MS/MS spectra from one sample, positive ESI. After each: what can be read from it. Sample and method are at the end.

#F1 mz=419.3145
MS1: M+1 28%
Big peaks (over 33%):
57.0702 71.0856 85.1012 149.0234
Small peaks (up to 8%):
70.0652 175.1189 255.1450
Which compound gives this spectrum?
C26H43O4+ fits the precursor and fragments; [M+H]+ of C26H42O4. Structure not assigned. Retention time: 21.7 min.
Annotated peaks: 57.0702 C4H9+; 71.0856 C5H11+; 85.1012 C6H13+; 149.0234 C8H5O3+

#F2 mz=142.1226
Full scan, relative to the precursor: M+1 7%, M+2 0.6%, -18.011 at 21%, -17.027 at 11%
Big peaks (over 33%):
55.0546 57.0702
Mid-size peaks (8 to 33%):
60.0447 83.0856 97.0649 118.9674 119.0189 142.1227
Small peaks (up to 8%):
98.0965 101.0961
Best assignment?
Ion formula C8H16NO+; adduct and structure open. Retention time: 21.8 min.
Annotated peaks: 55.0546 C4H7+ (C4H9NO lost); 57.0702 C4H9+ (C4H7NO lost); 60.0447 C2H6NO+ (C6H10 lost); 83.0856 C6H11+ (C2H5NO lost); 97.0649 C6H9O+ (C2H7N lost); 101.0961 C6H13O+ (C2H3N lost); 142.1227 C8H16NO+ precursor

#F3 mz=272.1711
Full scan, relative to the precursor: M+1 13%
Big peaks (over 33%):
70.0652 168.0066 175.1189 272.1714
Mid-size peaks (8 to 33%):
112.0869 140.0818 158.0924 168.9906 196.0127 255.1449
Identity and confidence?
Ion C11H22N5O3+, likely [M+H]+ of C11H21N5O3; structure open. Likely class: Carboxylic acids and derivatives. Retention time: 21.9 min.
Annotated peaks: 70.0652 C4H8N+; 112.0869 C5H10N3+ (C6H12N2O3 lost); 140.0818 C6H10N3O+ (C5H12N2O2 lost); 158.0924 C6H12N3O2+ (C5H10N2O lost); 175.1189 C6H15N4O2+ (C5H7NO lost); 255.1449 C11H19N4O3+ (NH3 lost); 272.1714 C11H22N5O3+ precursor
Structure candidates for C11H21N5O3 [M+H]+, most likely first: NC(N)=NCCCC(N)C(=O)N1CCCC1C(=O)O 0.19; Prolylarginine, N=C(N)NCCCC(NC(=O)C1CCCN1)C(=O)O 0.13; something else 0.68

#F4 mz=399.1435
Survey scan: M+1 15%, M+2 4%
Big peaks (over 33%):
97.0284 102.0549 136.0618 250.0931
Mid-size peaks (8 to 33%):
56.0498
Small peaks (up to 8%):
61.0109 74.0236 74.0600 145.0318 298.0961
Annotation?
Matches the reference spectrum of S-adenosyl-L-methionine. Formula C15H22N6O5S, ion [M+H]+, structure C[S+](CCC(N)C(=O)[O-])CC1OC(n2cnc3c(N)ncnc32)C(O)C1O. Belongs to Nucleosides, nucleotides, and analogues / 5-deoxyribonucleosides. Retention time: 22.0 min.
Annotated peaks: 56.0498 C3H6N+; 61.0109 C2H5S+; 74.0236 C2H4NO2+; 74.0600 C3H8NO+; 97.0284 C5H5O2+; 102.0549 C4H8NO2+; 136.0618 C5H6N5+ protonated adenine; 145.0318 C6H9O2S+; 250.0931 C10H12N5O3+ (*CC1OC(n2cnc3c(N)ncnc32)C(O)C1O); 298.0961 C11H16N5O3S+ (C4H7NO2 lost)

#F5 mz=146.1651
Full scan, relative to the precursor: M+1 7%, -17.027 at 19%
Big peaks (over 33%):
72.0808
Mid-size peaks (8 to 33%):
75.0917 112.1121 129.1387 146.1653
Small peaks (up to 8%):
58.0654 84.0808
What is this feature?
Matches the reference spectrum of spermidine. Formula C7H19N3, ion [M+H]+, structure NCCCCNCCCN. Belongs to Organic nitrogen compounds / Organonitrogen compounds. Retention time: 22.0 min.
Annotated peaks: 58.0654 C3H8N+ (C4H12N2 lost); 72.0808 C4H10N+ (*CCCCN); 75.0917 C3H11N2+ (C4H9N lost); 129.1387 C7H17N2+ (NH3 lost); 146.1653 C7H20N3+ precursor

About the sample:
Source: Mus musculus
MS platform: Thermo Exactive Plus Orbitrap
This injection: material: bone marrow-derived macrophages; treatment: LPS; method: HILIC, positive mode; time: 9 h; genotype: wild type; chromatography: HILIC; XBridge BEH Amide (150 x 2.1mm, 2.5um)
Title: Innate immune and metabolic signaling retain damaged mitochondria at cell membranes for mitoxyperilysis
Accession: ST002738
